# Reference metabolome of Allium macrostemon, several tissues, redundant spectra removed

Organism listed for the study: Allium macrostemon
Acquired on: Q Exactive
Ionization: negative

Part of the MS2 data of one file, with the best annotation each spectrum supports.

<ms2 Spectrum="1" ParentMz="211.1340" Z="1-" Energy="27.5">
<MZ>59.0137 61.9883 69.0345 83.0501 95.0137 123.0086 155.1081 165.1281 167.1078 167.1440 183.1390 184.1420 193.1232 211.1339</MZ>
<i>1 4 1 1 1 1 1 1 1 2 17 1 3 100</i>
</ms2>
Ion formula C12H19O3-; adduct and structure open. Likely class: Fatty Acyls.
Annotated peaks: m/z 59.0137 C2H3O2- loss of C10H16O | m/z 69.0345 C4H5O- loss of C8H14O2 | m/z 95.0137 C5H3O2- loss of C7H16O | m/z 165.1281 C11H17O- loss of CH2O2 | m/z 167.1078 C10H15O2- loss of C2H4O | m/z 167.1440 C11H19O- loss of CO2 | m/z 183.1390 C11H19O2- loss of CO | m/z 193.1232 C12H17O2- loss of H2O | m/z 211.1339 C12H19O3- (precursor)

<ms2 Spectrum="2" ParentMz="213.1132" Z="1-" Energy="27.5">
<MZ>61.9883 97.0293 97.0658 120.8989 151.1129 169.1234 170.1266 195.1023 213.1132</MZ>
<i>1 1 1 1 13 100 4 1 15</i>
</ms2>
Likely formula C11H18O4 ([M-H]-, ion C11H17O4-).
Annotated peaks: m/z 151.1129 C10H15O- loss of CH2O3 | m/z 169.1234 C10H17O2- loss of CO2 | m/z 213.1132 C11H17O4- (precursor)

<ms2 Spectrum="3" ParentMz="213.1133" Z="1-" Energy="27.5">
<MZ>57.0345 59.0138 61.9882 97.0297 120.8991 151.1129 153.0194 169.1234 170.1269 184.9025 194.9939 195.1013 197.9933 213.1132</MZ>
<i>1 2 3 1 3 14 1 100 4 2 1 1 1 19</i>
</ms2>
Likely formula C11H18O4 ([M-H]-, ion C11H17O4-).
Annotated peaks: m/z 151.1129 C10H15O- loss of CH2O3 | m/z 169.1234 C10H17O2- loss of CO2 | m/z 213.1132 C11H17O4- (precursor)

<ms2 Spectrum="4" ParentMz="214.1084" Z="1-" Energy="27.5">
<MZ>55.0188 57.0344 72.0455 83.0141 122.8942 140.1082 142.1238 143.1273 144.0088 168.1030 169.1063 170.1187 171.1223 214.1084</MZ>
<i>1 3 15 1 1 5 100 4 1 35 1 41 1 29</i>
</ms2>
Ion formula C10H16NO4-; adduct and structure open.
Annotated peaks: m/z 72.0455 C3H6NO- loss of C7H10O3 | m/z 140.1082 C8H14NO- loss of C2H2O3 | m/z 142.1238 C8H16NO- loss of C2O3 | m/z 168.1030 C9H14NO2- loss of CH2O2 | m/z 170.1187 C9H16NO2- loss of CO2 | m/z 214.1084 C10H16NO4- (precursor)

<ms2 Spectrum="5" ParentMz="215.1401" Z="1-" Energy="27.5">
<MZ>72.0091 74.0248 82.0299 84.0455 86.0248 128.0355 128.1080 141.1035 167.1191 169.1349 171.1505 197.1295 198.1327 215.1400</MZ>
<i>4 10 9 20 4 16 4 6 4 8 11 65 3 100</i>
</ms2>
Ion formula C10H19N2O3-; adduct and structure open. Likely class: Carboxylic acids and derivatives.
Annotated peaks: m/z 72.0091 C2H2NO2- loss of C8H17NO | m/z 74.0248 C2H4NO2- loss of C8H15NO | m/z 82.0299 C4H4NO- loss of C6H15NO2 | m/z 84.0455 C4H6NO- loss of C6H13NO2 | m/z 86.0248 C3H4NO2- loss of C7H15NO | m/z 128.0355 C5H6NO3- loss of C5H13N | m/z 128.1080 C7H14NO- loss of C3H5NO2 | m/z 141.1035 C7H13N2O- loss of C3H6O2 | m/z 167.1191 C9H15N2O- loss of CH4O2 | m/z 169.1349 C9H17N2O- loss of CH2O2 | m/z 171.1505 C9H19N2O- loss of CO2 | m/z 197.1295 C10H17N2O2- loss of H2O | m/z 215.1400 C10H19N2O3- (precursor)

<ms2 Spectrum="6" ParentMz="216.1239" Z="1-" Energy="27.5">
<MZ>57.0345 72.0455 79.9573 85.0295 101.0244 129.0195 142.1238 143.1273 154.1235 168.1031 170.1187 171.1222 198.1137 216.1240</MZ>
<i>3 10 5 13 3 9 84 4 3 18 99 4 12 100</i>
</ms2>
Ion formula C10H18NO4-; adduct and structure open.
Annotated peaks: m/z 72.0455 C3H6NO- loss of C7H12O3 | m/z 85.0295 C4H5O2- loss of C6H13NO2 | m/z 129.0195 C5H5O4- loss of C5H13N | m/z 142.1238 C8H16NO- loss of C2H2O3 | m/z 168.1031 C9H14NO2- loss of CH4O2 | m/z 170.1187 C9H16NO2- loss of CH2O2 | m/z 198.1137 C10H16NO3- loss of H2O | m/z 216.1240 C10H18NO4- (precursor)

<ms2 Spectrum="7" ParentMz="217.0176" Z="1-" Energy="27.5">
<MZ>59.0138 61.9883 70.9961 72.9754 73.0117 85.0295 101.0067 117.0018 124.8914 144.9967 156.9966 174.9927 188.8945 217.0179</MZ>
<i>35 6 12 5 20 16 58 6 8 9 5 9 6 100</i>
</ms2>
Ion formula C8H9O5S-; adduct and structure open.
Annotated peaks: m/z 59.0138 C2H3O2- loss of C6H6O3S | m/z 70.9961 C3H3S- loss of C5H6O5 | m/z 72.9754 C2HOS- loss of C6H8O4 | m/z 73.0117 C3H5S- loss of C5H4O5 | m/z 85.0295 C4H5O2- loss of C4H4O3S | m/z 101.0067 C4H5OS- loss of C4H4O4 | m/z 117.0018 C4H5O2S- loss of C4H4O3 | m/z 144.9967 C5H5O3S- loss of C3H4O2 | m/z 156.9966 C6H5O3S- loss of C2H4O2 | m/z 217.0179 C8H9O5S- (precursor)

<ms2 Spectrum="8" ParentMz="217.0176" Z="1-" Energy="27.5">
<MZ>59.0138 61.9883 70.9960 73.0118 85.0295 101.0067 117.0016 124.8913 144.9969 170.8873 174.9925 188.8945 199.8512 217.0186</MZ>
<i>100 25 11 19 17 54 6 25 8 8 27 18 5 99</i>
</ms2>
Ion formula C8H9O5S-; adduct and structure open.
Annotated peaks: m/z 59.0138 C2H3O2- loss of C6H6O3S | m/z 70.9960 C3H3S- loss of C5H6O5 | m/z 73.0118 C3H5S- loss of C5H4O5 | m/z 85.0295 C4H5O2- loss of C4H4O3S | m/z 101.0067 C4H5OS- loss of C4H4O4 | m/z 117.0016 C4H5O2S- loss of C4H4O3 | m/z 144.9969 C5H5O3S- loss of C3H4O2 | m/z 217.0186 C8H9O5S- (precursor)

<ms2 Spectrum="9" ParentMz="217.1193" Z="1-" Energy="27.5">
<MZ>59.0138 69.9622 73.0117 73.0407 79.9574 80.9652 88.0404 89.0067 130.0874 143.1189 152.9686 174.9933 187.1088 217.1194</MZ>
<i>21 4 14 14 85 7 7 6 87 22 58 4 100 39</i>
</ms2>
Likely formula C9H18N2O4 ([M-H]-, ion C9H17N2O4-). Likely class: Carboxylic acids and derivatives.
Annotated peaks: m/z 59.0138 C2H3O2- loss of C7H14N2O2 | m/z 73.0407 C2H5N2O- loss of C7H12O3 | m/z 88.0404 C3H6NO2- loss of C6H11NO2 | m/z 130.0874 C6H12NO2- loss of C3H5NO2 | m/z 143.1189 C7H15N2O- loss of C2H2O3 | m/z 187.1088 C8H15N2O3- loss of CH2O | m/z 217.1194 C9H17N2O4- (precursor)
Ranked candidates for C9H18N2O4 [M-H]-: 6% Serylleucine, CC(C)CC(NC(=O)C(N)CO)C(=O)O | 5% Ser-Ile, CCC(C)C(NC(=O)C(N)CO)C(=O)O | 89% none of these

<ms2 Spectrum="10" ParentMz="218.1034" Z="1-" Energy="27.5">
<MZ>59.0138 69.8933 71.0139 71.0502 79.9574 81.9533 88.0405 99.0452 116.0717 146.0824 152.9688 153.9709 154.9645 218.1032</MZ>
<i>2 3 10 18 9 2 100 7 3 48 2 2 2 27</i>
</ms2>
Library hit: pantothenic acid; C9H17NO5; [M-H]-; CC(C)(CO)C(O)C(=O)NCCC(=O)O. (Organic oxygen compounds / Organooxygen compounds).
Annotated peaks: m/z 59.0138 C2H3O2- acetate or sugar cross-ring ion | m/z 71.0139 C3H3O2- loss of C6H13NO3 | m/z 71.0502 C4H7O- from *C(C)(C)CO | m/z 88.0405 C3H6NO2- loss of C6H10O3 | m/z 99.0452 C5H7O2- loss of C4H9NO3 | m/z 116.0717 C5H10NO2- loss of C4H6O3 | m/z 146.0824 C6H12NO3- from *NC(=O)C(O)C(C)(C)CO | m/z 218.1032 C9H16NO5- (precursor)

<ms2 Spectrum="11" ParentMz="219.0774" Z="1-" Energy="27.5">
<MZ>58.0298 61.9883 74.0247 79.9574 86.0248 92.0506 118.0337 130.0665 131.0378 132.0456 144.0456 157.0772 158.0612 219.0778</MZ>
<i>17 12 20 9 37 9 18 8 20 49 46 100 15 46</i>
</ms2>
Ion formula C11H11N2O3-; adduct and structure open.
Annotated peaks: m/z 58.0298 C2H4NO- loss of C9H7NO2 | m/z 74.0247 C2H4NO2- loss of C9H7NO | m/z 86.0248 C3H4NO2- loss of C8H7NO | m/z 92.0506 C6H6N- loss of C5H5NO3 | m/z 130.0665 C9H8N- loss of C2H3NO3 | m/z 131.0378 C8H5NO-• | m/z 132.0456 C8H6NO- loss of C3H5NO2 | m/z 144.0456 C9H6NO- loss of C2H5NO2 | m/z 157.0772 C10H9N2- loss of CH2O3 | m/z 158.0612 C10H8NO- loss of CH3NO2 | m/z 219.0778 C11H11N2O3- (precursor)

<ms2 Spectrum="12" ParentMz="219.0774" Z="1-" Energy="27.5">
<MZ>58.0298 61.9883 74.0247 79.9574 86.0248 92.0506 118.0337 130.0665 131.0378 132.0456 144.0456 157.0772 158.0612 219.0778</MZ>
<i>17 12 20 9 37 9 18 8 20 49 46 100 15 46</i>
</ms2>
Ion formula C11H11N2O3-; adduct and structure open.
Annotated peaks: m/z 58.0298 C2H4NO- loss of C9H7NO2 | m/z 74.0247 C2H4NO2- loss of C9H7NO | m/z 86.0248 C3H4NO2- loss of C8H7NO | m/z 92.0506 C6H6N- loss of C5H5NO3 | m/z 130.0665 C9H8N- loss of C2H3NO3 | m/z 131.0378 C8H5NO-• | m/z 132.0456 C8H6NO- loss of C3H5NO2 | m/z 144.0456 C9H6NO- loss of C2H5NO2 | m/z 157.0772 C10H9N2- loss of CH2O3 | m/z 158.0612 C10H8NO- loss of CH3NO2 | m/z 219.0778 C11H11N2O3- (precursor)

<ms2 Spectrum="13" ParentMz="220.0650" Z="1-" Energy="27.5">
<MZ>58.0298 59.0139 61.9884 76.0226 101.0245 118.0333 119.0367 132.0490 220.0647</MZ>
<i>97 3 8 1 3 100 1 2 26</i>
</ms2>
Formula only (level 4): C8H15NO4S, [M-H]-.
Annotated peaks: m/z 58.0298 C2H4NO- loss of C6H10O3S | m/z 118.0333 C4H8NOS- loss of C4H6O3 | m/z 220.0647 C8H14NO4S- (precursor)

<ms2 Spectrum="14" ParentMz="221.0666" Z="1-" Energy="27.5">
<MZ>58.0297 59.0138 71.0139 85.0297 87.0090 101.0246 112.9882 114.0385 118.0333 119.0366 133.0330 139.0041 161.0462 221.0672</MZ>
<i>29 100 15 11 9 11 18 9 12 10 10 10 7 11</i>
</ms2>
Likely formula C8H14O7 ([M-H]-, ion C8H13O7-).
Annotated peaks: m/z 59.0138 C2H3O2- loss of C6H10O5 | m/z 71.0139 C3H3O2- loss of C5H10O5 | m/z 85.0297 C4H5O2- loss of C4H8O5 | m/z 87.0090 C3H3O3- loss of C5H10O4 | m/z 101.0246 C4H5O3- loss of C4H8O4 | m/z 112.9882 C4HO4- loss of C4H12O3 | m/z 161.0462 C6H9O5- loss of C2H4O2 | m/z 221.0672 C8H13O7- (precursor)
Ranked candidates for C8H14O7 [M-H]-: 14% CC(=O)OCC1OC(O)C(O)C(O)C1O | 86% none of these

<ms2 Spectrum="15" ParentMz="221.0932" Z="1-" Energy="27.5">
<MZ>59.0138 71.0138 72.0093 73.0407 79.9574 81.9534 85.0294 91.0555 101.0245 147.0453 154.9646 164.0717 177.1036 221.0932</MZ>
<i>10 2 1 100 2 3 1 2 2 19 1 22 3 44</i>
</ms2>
Ion formula C11H13N2O3-; adduct and structure open. Likely class: Carboxylic acids and derivatives.
Annotated peaks: m/z 59.0138 C2H3O2- loss of C9H10N2O | m/z 73.0407 C2H5N2O- loss of C9H8O2 | m/z 147.0453 C9H7O2- loss of C2H6N2O | m/z 164.0717 C9H10NO2- loss of C2H3NO | m/z 221.0932 C11H13N2O3- (precursor)

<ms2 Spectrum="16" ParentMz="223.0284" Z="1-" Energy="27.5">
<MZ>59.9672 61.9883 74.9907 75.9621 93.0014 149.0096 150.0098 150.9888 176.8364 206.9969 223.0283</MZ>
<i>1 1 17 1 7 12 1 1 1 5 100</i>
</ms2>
Ion C7H11O6S-; neutral C7H12O6S, RDBE 2; structure open.
Annotated peaks: m/z 74.9907 C2H3OS- loss of C5H8O5 | m/z 93.0014 C2H5O2S- loss of C5H6O4 | m/z 149.0096 C4H5O6- loss of C3H6S | m/z 206.9969 C6H7O6S- loss of CH4 | m/z 223.0283 C7H11O6S- (precursor)

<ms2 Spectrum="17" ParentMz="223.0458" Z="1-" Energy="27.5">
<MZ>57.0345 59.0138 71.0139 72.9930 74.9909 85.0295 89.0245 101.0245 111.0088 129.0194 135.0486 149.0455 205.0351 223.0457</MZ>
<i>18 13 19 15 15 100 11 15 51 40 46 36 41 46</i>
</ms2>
Likely formula C7H12O8 ([M-H]-, ion C7H11O8-). Likely class: Organooxygen compounds.
Annotated peaks: m/z 57.0345 C3H5O- loss of C4H6O7 | m/z 59.0138 C2H3O2- loss of C5H8O6 | m/z 71.0139 C3H3O2- loss of C4H8O6 | m/z 72.9930 C2HO3- loss of C5H10O5 | m/z 85.0295 C4H5O2- loss of C3H6O6 | m/z 89.0245 C3H5O3- loss of C4H6O5 | m/z 101.0245 C4H5O3- loss of C3H6O5 | m/z 111.0088 C5H3O3- loss of C2H8O5 | m/z 129.0194 C5H5O4- loss of C2H6O4 | m/z 149.0455 C5H9O5- loss of C2H2O3 | m/z 205.0351 C7H9O7- loss of H2O | m/z 223.0457 C7H11O8- (precursor)
Ranked candidates for C7H12O8 [M-H]-: 40% 2,3,5-trihydroxy-4-methoxyhexanedioic acid, COC(C(O)C(=O)O)C(O)C(O)C(=O)O | 5% 2,3,5,6-tetrahydroxyheptanedioic acid, O=C(O)C(O)C(O)CC(O)C(O)C(=O)O | 4% 2,3,4,5-tetrahydroxy-3-methylhexanedioic acid, CC(O)(C(O)C(=O)O)C(O)C(O)C(=O)O | 3% 2,3,4,5-tetrahydroxy-2-methylhexanedioic acid, CC(O)(C(=O)O)C(O)C(O)C(O)C(=O)O | 48% none of these

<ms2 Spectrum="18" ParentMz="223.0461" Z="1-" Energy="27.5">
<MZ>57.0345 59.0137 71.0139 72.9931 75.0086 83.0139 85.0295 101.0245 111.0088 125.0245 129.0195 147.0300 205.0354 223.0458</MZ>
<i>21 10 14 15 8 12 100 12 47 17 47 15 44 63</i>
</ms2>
Likely formula C7H12O8 ([M-H]-, ion C7H11O8-). Likely class: Organooxygen compounds.
Annotated peaks: m/z 57.0345 C3H5O- loss of C4H6O7 | m/z 59.0137 C2H3O2- loss of C5H8O6 | m/z 71.0139 C3H3O2- loss of C4H8O6 | m/z 72.9931 C2HO3- loss of C5H10O5 | m/z 75.0086 C2H3O3- loss of C5H8O5 | m/z 83.0139 C4H3O2- loss of C3H8O6 | m/z 85.0295 C4H5O2- loss of C3H6O6 | m/z 101.0245 C4H5O3- loss of C3H6O5 | m/z 111.0088 C5H3O3- loss of C2H8O5 | m/z 125.0245 C6H5O3- loss of CH6O5 | m/z 129.0195 C5H5O4- loss of C2H6O4 | m/z 147.0300 C5H7O5- loss of C2H4O3 | m/z 205.0354 C7H9O7- loss of H2O | m/z 223.0458 C7H11O8- (precursor)
Ranked candidates for C7H12O8 [M-H]-: 40% 2,3,5-trihydroxy-4-methoxyhexanedioic acid, COC(C(O)C(=O)O)C(O)C(O)C(=O)O | 5% 2,3,5,6-tetrahydroxyheptanedioic acid, O=C(O)C(O)C(O)CC(O)C(O)C(=O)O | 4% 2,3,4,5-tetrahydroxy-3-methylhexanedioic acid, CC(O)(C(O)C(=O)O)C(O)C(O)C(=O)O | 3% 2,3,4,5-tetrahydroxy-2-methylhexanedioic acid, CC(O)(C(=O)O)C(O)C(O)C(O)C(=O)O | 48% none of these

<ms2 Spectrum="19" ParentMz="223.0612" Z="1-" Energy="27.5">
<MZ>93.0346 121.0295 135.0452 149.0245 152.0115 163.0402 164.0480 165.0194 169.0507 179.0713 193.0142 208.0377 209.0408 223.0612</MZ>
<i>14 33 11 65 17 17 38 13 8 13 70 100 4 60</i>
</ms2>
C11H12O5, seen as [M-H]-. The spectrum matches Sinapic acid, c1(OC)cc(C=CC(=O)O)cc(OC)c1O (MSI level 2). No standard was run, so an isomer is possible.
Annotated peaks: m/z 93.0346 C6H5O- loss of C5H6O4 | m/z 121.0295 C7H5O2- loss of C4H6O3 | m/z 135.0452 C8H7O2- loss of C3H4O3 | m/z 149.0245 C8H5O3- loss of C3H6O2 | m/z 152.0115 C7H4O4-• | m/z 163.0402 C9H7O3- coumarate | m/z 164.0480 C9H8O3-• | m/z 165.0194 C8H5O4- loss of C3H6O | m/z 169.0507 C8H9O4- loss of C3H2O | m/z 179.0713 C10H11O3- loss of CO2 | m/z 193.0142 C9H5O5- loss of C2H6 | m/z 208.0377 C10H8O5-• | m/z 223.0612 C11H11O5- (precursor)

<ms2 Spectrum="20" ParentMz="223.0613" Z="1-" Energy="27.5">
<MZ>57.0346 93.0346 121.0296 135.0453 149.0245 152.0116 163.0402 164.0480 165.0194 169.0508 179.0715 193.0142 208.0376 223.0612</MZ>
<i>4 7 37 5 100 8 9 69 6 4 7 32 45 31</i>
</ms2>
[M-H]-, C11H12O5, OC(=O)C=Cc1cc(OC)c(O)c(OC)c1, Sinapic acid [level 2] A positional isomer or stereoisomer could give the same spectrum. Class: Phenylpropanoids and polyketides > Cinnamic acids and derivatives.
Annotated peaks: m/z 93.0346 C6H5O- loss of C5H6O4 | m/z 121.0296 C7H5O2- loss of C4H6O3 | m/z 135.0453 C8H7O2- loss of C3H4O3 | m/z 149.0245 C8H5O3- loss of C3H6O2 | m/z 163.0402 C9H7O3- coumarate | m/z 164.0480 C9H8O3-• | m/z 165.0194 C8H5O4- loss of C3H6O | m/z 169.0508 C8H9O4- loss of C3H2O | m/z 179.0715 C10H11O3- loss of CO2 | m/z 193.0142 C9H5O5- loss of C2H6 | m/z 208.0376 C10H8O5-• | m/z 223.0612 C11H11O5- (precursor)

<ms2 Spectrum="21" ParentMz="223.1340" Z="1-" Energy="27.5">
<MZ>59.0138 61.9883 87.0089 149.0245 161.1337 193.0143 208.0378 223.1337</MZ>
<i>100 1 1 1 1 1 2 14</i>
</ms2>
Ion formula C13H19O3-; adduct and structure open.
Annotated peaks: m/z 59.0138 C2H3O2- loss of C11H16O | m/z 223.1337 C13H19O3- (precursor)

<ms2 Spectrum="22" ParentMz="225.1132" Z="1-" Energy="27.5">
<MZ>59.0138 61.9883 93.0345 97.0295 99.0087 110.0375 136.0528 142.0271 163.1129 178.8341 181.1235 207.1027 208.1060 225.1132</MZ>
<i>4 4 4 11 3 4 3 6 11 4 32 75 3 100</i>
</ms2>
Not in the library, but it fragments like 5-(4-methyl-5-oxo-2H-furan-3-yl)pentanoic acid (CC1=C(CCCCC(=O)O)COC1=O) offset by +28.0313 = +C2H4. Likely C12H18O4, observed as [M-H]-. The scaffold is a hypothesis.
Annotated peaks: m/z 59.0138 C2H3O2- loss of C10H14O2 | m/z 97.0295 C5H5O2- loss of C7H12O2 | m/z 163.1129 C11H15O- loss of CH2O3 | m/z 181.1235 C11H17O2- loss of CO2 | m/z 207.1027 C12H15O3- loss of H2O | m/z 225.1132 C12H17O4- (precursor)

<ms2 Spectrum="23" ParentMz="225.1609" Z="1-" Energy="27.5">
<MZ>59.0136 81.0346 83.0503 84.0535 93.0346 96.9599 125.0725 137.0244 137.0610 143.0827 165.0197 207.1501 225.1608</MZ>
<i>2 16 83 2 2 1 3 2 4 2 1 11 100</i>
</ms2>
Likely formula C12H22N2O2 ([M-H]-, ion C12H21N2O2-).
Annotated peaks: m/z 81.0346 C5H5O- loss of C7H16N2O | m/z 83.0503 C5H7O- loss of C7H14N2O | m/z 125.0725 C6H9N2O- loss of C6H12O | m/z 137.0610 C8H9O2- loss of C4H12N2 | m/z 207.1501 C12H19N2O- loss of H2O | m/z 225.1608 C12H21N2O2- (precursor)

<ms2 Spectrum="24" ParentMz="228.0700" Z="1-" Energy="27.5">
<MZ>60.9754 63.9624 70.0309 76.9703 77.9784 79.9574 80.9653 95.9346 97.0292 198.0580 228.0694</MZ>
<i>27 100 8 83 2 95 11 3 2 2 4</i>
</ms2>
Likely formula C10H15NO3S ([M-H]-, ion C10H14NO3S-).
Annotated peaks: m/z 60.9754 CHOS- loss of C9H13NO2 | m/z 70.0309 C3H4NO- loss of C7H10O2S | m/z 76.9703 CHO2S- loss of C9H13NO | m/z 80.9653 HO3S- loss of C10H13N | m/z 228.0694 C10H14NO3S- (precursor)

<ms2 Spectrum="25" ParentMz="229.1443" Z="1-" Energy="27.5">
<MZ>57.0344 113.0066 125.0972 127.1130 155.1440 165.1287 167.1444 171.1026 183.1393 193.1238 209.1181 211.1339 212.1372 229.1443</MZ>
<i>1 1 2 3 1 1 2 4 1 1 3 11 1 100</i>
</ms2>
Ion formula C12H21O4-; adduct and structure open.
Annotated peaks: m/z 57.0344 C3H5O- loss of C9H16O3 | m/z 125.0972 C8H13O- loss of C4H8O3 | m/z 127.1130 C8H15O- loss of C4H6O3 | m/z 155.1440 C10H19O- loss of C2H2O3 | m/z 165.1287 C11H17O- loss of CH2O2 + H2O | m/z 167.1444 C11H19O- loss of CH2O3 | m/z 171.1026 C9H15O3- loss of C3H6O | m/z 183.1393 C11H19O2- loss of CH2O2 | m/z 193.1238 C12H17O2- loss of 2 H2O | m/z 211.1339 C12H19O3- loss of H2O | m/z 229.1443 C12H21O4- (precursor)

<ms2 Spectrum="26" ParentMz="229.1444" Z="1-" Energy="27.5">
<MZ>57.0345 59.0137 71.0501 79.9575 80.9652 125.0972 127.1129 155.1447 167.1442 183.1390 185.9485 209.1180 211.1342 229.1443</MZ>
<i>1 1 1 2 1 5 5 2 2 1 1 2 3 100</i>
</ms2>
Ion formula C12H21O4-; adduct and structure open.
Annotated peaks: m/z 57.0345 C3H5O- loss of C9H16O3 | m/z 59.0137 C2H3O2- loss of C10H18O2 | m/z 71.0501 C4H7O- loss of C8H14O3 | m/z 125.0972 C8H13O- loss of C4H8O3 | m/z 127.1129 C8H15O- loss of C4H6O3 | m/z 155.1447 C10H19O- loss of C2H2O3 | m/z 167.1442 C11H19O- loss of CH2O3 | m/z 183.1390 C11H19O2- loss of CH2O2 | m/z 211.1342 C12H19O3- loss of H2O | m/z 229.1443 C12H21O4- (precursor)

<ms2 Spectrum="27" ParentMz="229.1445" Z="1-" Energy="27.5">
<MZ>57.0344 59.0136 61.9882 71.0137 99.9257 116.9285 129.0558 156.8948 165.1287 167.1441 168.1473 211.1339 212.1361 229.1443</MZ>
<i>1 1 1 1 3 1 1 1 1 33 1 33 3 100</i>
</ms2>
Neutral formula C12H22O4 ([M-H]-); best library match Dodecanedioic acid, SMILES O=C(O)CCCCCCCCCCC(=O)O. The spectrum does not place double bonds or branches.
Annotated peaks: m/z 57.0344 C3H5O- loss of C9H16O3 | m/z 165.1287 C11H17O- loss of CH2O2 + H2O | m/z 167.1441 C11H19O- loss of CH2O3 | m/z 211.1339 C12H19O3- loss of H2O | m/z 229.1443 C12H21O4- (precursor)

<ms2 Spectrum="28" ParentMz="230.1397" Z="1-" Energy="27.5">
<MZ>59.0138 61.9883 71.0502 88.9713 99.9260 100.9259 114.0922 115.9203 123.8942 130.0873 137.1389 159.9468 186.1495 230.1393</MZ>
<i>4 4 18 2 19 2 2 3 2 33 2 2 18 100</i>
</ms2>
Ion formula C11H20NO4-; adduct and structure open. Likely class: Carboxylic acids and derivatives.
Annotated peaks: m/z 59.0138 C2H3O2- loss of C9H17NO2 | m/z 71.0502 C4H7O- loss of C7H13NO3 | m/z 114.0922 C6H12NO- loss of C5H8O3 | m/z 130.0873 C6H12NO2- loss of C5H8O2 | m/z 186.1495 C10H20NO2- loss of CO2 | m/z 230.1393 C11H20NO4- (precursor)

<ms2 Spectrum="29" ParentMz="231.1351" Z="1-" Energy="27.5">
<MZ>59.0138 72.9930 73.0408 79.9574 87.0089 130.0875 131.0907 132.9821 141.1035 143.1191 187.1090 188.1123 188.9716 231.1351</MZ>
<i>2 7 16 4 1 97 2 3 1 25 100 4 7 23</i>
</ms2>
Likely formula C10H20N2O4 ([M-H]-, ion C10H19N2O4-).
Annotated peaks: m/z 72.9930 C2HO3- loss of C8H18N2O | m/z 73.0408 C2H5N2O- loss of C8H14O3 | m/z 130.0875 C6H12NO2- loss of C4H7NO2 | m/z 143.1191 C7H15N2O- loss of C3H4O3 | m/z 187.1090 C8H15N2O3- loss of C2H4O | m/z 231.1351 C10H19N2O4- (precursor)
Ranked candidates for C10H20N2O4 [M-H]-: 30% Threonylleucine, CC(C)CC(NC(=O)C(N)C(C)O)C(=O)O | 20% Thr-Ile, CCC(C)C(NC(=O)C(N)C(C)O)C(=O)O | 50% none of these

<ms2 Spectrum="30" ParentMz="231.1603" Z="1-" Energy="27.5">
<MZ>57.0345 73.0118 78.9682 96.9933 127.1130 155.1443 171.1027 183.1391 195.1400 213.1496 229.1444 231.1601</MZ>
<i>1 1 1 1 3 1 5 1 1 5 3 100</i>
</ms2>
Likely formula C12H24O4 ([M-H]-, ion C12H23O4-).
Annotated peaks: m/z 57.0345 C3H5O- loss of C9H18O3 | m/z 127.1130 C8H15O- loss of C4H8O3 | m/z 155.1443 C10H19O- loss of C2H4O3 | m/z 171.1027 C9H15O3- loss of C3H8O | m/z 183.1391 C11H19O2- loss of CH4O2 | m/z 195.1400 C12H19O2- loss of 2 H2O | m/z 213.1496 C12H21O3- loss of H2O | m/z 231.1601 C12H23O4- (precursor)
Ranked candidates for C12H24O4 [M-H]-: 22% 9,10-dihydroxydodecanoic acid, CCC(O)C(O)CCCCCCCC(=O)O | 13% O=C(O)CCCCCCCC(O)CCCO (in silico) | 8% 9,11-dihydroxydodecanoic acid, CC(O)CC(O)CCCCCCCC(=O)O | 57% none of these

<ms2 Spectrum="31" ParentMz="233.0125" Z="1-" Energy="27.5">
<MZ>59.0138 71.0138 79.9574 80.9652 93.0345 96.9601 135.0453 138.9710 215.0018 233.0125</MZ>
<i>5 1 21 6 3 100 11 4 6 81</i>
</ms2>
Likely formula C8H10O6S ([M-H]-, ion C8H9O6S-).
Annotated peaks: m/z 59.0138 C2H3O2- loss of C6H6O4S | m/z 80.9652 HO3S- loss of C8H8O3 | m/z 96.9601 HO4S- loss of C8H8O2 | m/z 135.0453 C8H7O2- loss of H2O4S | m/z 215.0018 C8H7O5S- loss of H2O | m/z 233.0125 C8H9O6S- (precursor)
Ranked candidates for C8H10O6S [M-H]-: 21% O=S(=O)(O)OCC(O)c1ccc(O)cc1 (in silico) | 79% none of these

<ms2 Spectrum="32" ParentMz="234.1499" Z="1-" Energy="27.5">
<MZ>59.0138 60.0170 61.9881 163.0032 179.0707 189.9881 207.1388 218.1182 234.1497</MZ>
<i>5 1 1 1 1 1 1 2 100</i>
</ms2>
Ion formula C14H20NO2-; adduct and structure open. Likely class: Benzene and substituted derivatives.
Annotated peaks: m/z 59.0138 C2H3O2- loss of C12H17N | m/z 207.1388 C13H19O2- loss of HCN | m/z 218.1182 C13H16NO2- loss of CH4 | m/z 234.1497 C14H20NO2- (precursor)

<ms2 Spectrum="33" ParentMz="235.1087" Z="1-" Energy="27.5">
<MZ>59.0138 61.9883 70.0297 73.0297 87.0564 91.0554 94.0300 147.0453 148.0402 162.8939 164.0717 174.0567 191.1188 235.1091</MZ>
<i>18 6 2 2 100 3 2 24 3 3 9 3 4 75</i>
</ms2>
Formula C12H16N2O3, ion [M-H]-. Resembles Ala-phe (CC(N)C(=O)NC(Cc1ccccc1)C(=O)O) but not peak for peak; possibly an isomer.
Annotated peaks: m/z 87.0564 C3H7N2O- loss of C9H8O2 | m/z 91.0554 C7H7- loss of C5H8N2O3 | m/z 147.0453 C9H7O2- loss of C3H8N2O | m/z 164.0717 C9H10NO2- loss of C3H5NO | m/z 191.1188 C11H15N2O- loss of CO2 | m/z 235.1091 C12H15N2O3- (precursor)
